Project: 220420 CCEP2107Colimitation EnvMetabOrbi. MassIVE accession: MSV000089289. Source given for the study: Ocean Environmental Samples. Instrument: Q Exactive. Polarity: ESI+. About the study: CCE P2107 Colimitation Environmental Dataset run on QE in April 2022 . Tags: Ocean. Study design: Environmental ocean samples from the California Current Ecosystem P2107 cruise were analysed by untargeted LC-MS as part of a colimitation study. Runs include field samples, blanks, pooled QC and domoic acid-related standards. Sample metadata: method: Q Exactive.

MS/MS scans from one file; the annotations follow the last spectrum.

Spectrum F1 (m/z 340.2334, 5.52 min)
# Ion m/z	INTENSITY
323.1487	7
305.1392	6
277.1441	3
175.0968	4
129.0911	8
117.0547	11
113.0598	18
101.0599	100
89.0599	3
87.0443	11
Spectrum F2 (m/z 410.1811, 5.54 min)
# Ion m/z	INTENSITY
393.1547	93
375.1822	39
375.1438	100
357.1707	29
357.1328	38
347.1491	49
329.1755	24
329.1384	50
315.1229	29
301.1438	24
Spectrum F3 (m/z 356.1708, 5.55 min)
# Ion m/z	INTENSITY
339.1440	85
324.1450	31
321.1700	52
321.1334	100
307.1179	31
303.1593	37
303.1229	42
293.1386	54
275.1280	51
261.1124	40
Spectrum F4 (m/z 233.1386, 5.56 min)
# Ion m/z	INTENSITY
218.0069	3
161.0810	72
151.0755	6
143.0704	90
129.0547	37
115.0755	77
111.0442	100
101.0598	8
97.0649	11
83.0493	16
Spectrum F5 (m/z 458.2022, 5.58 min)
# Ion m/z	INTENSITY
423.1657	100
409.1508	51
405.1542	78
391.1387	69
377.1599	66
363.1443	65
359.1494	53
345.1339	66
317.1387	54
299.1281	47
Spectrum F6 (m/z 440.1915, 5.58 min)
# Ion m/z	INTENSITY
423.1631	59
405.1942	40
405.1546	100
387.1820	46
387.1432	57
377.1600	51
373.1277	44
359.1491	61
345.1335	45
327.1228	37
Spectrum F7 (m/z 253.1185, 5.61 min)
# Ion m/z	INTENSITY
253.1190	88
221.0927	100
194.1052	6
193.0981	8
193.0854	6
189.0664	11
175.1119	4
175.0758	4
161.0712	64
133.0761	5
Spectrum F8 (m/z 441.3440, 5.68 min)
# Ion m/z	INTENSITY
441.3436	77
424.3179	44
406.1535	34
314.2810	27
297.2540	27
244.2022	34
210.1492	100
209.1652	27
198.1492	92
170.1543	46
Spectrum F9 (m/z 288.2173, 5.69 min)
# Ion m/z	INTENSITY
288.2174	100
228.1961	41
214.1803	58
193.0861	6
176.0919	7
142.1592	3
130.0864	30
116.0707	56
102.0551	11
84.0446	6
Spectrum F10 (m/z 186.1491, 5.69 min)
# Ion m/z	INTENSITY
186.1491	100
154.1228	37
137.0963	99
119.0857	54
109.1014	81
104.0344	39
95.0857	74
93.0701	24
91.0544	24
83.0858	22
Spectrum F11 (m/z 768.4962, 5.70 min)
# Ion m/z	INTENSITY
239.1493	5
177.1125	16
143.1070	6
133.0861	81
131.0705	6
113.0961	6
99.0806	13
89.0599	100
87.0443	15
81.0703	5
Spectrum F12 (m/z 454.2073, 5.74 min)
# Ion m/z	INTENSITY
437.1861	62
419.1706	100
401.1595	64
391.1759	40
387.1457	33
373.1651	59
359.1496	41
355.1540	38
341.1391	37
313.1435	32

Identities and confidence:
F1 (340.2334): Ion C15H34NO7+, likely [M+NH4]+ of C15H30O7; structure open. Estimated probability 0.90.
Annotated peaks: 129.0911: C7H13O2+; 117.0547: C5H9O3+; 113.0598: C6H9O2+; 101.0599: C5H9O2+; 87.0443: C4H7O2+
F2 (410.1811): Ion C20H28NO8+, likely [M+NH4]+ of C20H24O8; structure open.
Annotated peaks: 393.1547: C20H25O8+ loss of NH3; 375.1438: C20H23O7+ loss of H2O + NH3; 357.1328: C20H21O6+ loss of 2 H2O + NH3; 347.1491: C19H23O6+ loss of CH5NO2; 329.1384: C19H21O5+ loss of CH7NO3; 315.1229: C18H19O5+ loss of C2H9NO3; 301.1438: C18H21O4+ loss of C2H7NO4
F3 (356.1708): The ion is C17H26NO7+.
Annotated peaks: 339.1440: C17H23O7+ loss of NH3; 324.1450: C16H22NO6+ loss of CH4O; 321.1334: C17H21O6+ loss of H2O + NH3; 307.1179: C16H19O6+ loss of CH7NO; 303.1229: C17H19O5+ loss of 2 H2O + NH3; 293.1386: C16H21O5+ loss of CH5NO2; 275.1280: C16H19O4+ loss of CH7NO3; 261.1124: C15H17O4+ loss of C2H9NO3
F4 (233.1386): Ion C11H21O5+, likely [M+H]+ of C11H20O5; structure open. Estimated probability 1.00.
Annotated peaks: 161.0810: C7H13O4+ loss of C4H8O; 151.0755: C9H11O2+ loss of C2H10O3; 143.0704: C7H11O3+ loss of C4H10O2; 129.0547: C6H9O3+ loss of C5H12O2; 115.0755: C6H11O2+ loss of C5H10O3; 111.0442: C6H7O2+ loss of C5H14O3; 101.0598: C5H9O2+ loss of C6H12O3; 97.0649: C6H9O+ loss of C5H12O4; 83.0493: C5H7O+ loss of C6H14O4
Ranked candidates for C11H20O5 [M+H]+: 6-O-(4-hydroxybutyl) 1-O-methyl hexanedioate, COC(=O)CCCCC(=O)OCCCCO 0.26; 7-(4-hydroxybutoxy)-7-oxoheptanoic acid, O=C(O)CCCCCC(=O)OCCCCO 0.16; neopentyl glycol adipate, CC(C)(CO)COC(=O)CCCCC(=O)O 0.03; not listed 0.55
F5 (458.2022): Ion C21H32NO10+, likely [M+NH4]+ of C21H28O10; structure open.
Annotated peaks: 423.1657: C21H27O9+ loss of H2O + NH3; 409.1508: C20H25O9+ loss of CH7NO; 405.1542: C21H25O8+ loss of 2 H2O + NH3; 391.1387: C20H23O8+ loss of CH9NO2; 377.1599: C20H25O7+ loss of CH7NO3; 363.1443: C19H23O7+ loss of C2H9NO3; 359.1494: C20H23O6+ loss of CH9NO4; 345.1339: C19H21O6+ loss of C2H11NO4; 317.1387: C18H21O5+ loss of C3H11NO5; 299.1281: C18H19O4+ loss of C3H13NO6
F6 (440.1915): Ion C21H30NO9+, likely [M+NH4]+ of C21H26O9; structure open. Estimated probability 0.93.
Annotated peaks: 405.1546: C21H25O8+ loss of H2O + NH3; 387.1432: C21H23O7+ loss of 2 H2O + NH3; 377.1600: C20H25O7+ loss of CH5NO2; 373.1277: C20H21O7+ loss of CH9NO2; 359.1491: C20H23O6+ loss of CH7NO3; 345.1335: C19H21O6+ loss of C2H9NO3; 327.1228: C19H19O5+ loss of C2H11NO4
F7 (253.1185): Ion C12H17N2O4+, likely [M+H]+ of C12H16N2O4; structure open. Estimated probability 0.97.
Annotated peaks: 253.1190: C12H17N2O4+ precursor; 221.0927: C11H13N2O3+ loss of CH4O; 193.0981: C10H13N2O2+ loss of C2H4O2; 193.0854: C11H13O3+ loss of CH4N2O; 189.0664: C10H9N2O2+ loss of C2H8O2; 175.0758: C11H11O2+ loss of CH6N2O2; 161.0712: C9H9N2O+ loss of C3H8O3; 133.0761: C8H9N2+ loss of C4H8O4
Ranked candidates for C12H16N2O4 [M+H]+: methyl 3-[5-(3-methoxy-3-oxopropyl)pyrazin-2-yl]propanoate, COC(=O)CCc1cnc(CCC(=O)OC)cn1 0.11; not listed 0.89
F8 (441.3440): Ion C23H45N4O4+, likely [M+H]+ of C23H44N4O4; structure open. Estimated probability 0.92.
Annotated peaks: 441.3436: C23H45N4O4+ precursor; 424.3179: C23H42N3O4+ loss of NH3; 314.2810: C17H36N3O2+ loss of C6H9NO2; 297.2540: C17H33N2O2+ loss of C6H12N2O2; 244.2022: C12H26N3O2+ loss of C11H19NO2; 210.1492: C12H20NO2+; 209.1652: C12H21N2O+; 198.1492: C11H20NO2+; 170.1543: C10H20NO+
F9 (288.2173): The ion is C15H30NO4+. Estimated probability 1.00.
Annotated peaks: 288.2174: C15H30NO4+ precursor; 228.1961: C13H26NO2+ loss of C2H4O2; 214.1803: C12H24NO2+ loss of C3H6O2; 176.0919: C7H14NO4+ loss of C8H16; 142.1592: C9H20N+ loss of C6H10O4; 130.0864: C6H12NO2+ loss of C9H18O2; 116.0707: C5H10NO2+ loss of C10H20O2; 102.0551: C4H8NO2+ loss of C11H22O2; 84.0446: C4H6NO+
F10 (186.1491): The ion is C10H20NO2+.
Annotated peaks: 186.1491: C10H20NO2+ precursor; 154.1228: C9H16NO+ loss of CH4O; 137.0963: C9H13O+ loss of CH7NO; 119.0857: C9H11+ loss of CH9NO2; 109.1014: C8H13+ loss of C2H7NO2; 95.0857: C7H11+ loss of C3H9NO2; 93.0701: C7H9+ loss of C3H11NO2; 91.0544: C7H7+ loss of C3H13NO2; 83.0858: C6H11+ loss of C4H9NO2
F11 (768.4962): Ion C34H74NO17+, likely [M+NH4]+ of C34H70O17; structure open. Class: Organooxygen compounds.
Annotated peaks: 239.1493: C10H23O6+; 177.1125: C8H17O4+; 143.1070: C8H15O2+; 133.0861: C6H13O3+; 131.0705: C6H11O3+; 113.0961: C7H13O+; 99.0806: C6H11O+; 89.0599: C4H9O2+; 87.0443: C4H7O2+; 81.0703: C6H9+
Ranked candidates for C34H70O17 [M+NH4]+: CCC(CO)(COCCOCCOCCOCCOCCOCCOCCO)COCCOCCOCCOCCOCCOCCOCCO (in silico) 0.07; CCC(COCCOCCOCCOCCO)(COCCOCCOCCOCCOCCO)COCCOCCOCCOCCOCCO (in silico) 0.04; not listed 0.89
F12 (454.2073): Ion C22H32NO9+, likely [M+NH4]+ of C22H28O9; structure open. Class: Prenol lipids. Estimated probability 0.95.
Annotated peaks: 419.1706: C22H27O8+ loss of H2O + NH3; 401.1595: C22H25O7+ loss of 2 H2O + NH3; 391.1759: C21H27O7+ loss of CH5NO2; 373.1651: C21H25O6+ loss of CH7NO3; 359.1496: C20H23O6+ loss of C2H9NO3; 355.1540: C21H23O5+ loss of CH9NO4; 341.1391: C20H21O5+ loss of C2H11NO4; 313.1435: C19H21O4+ loss of C3H11NO5
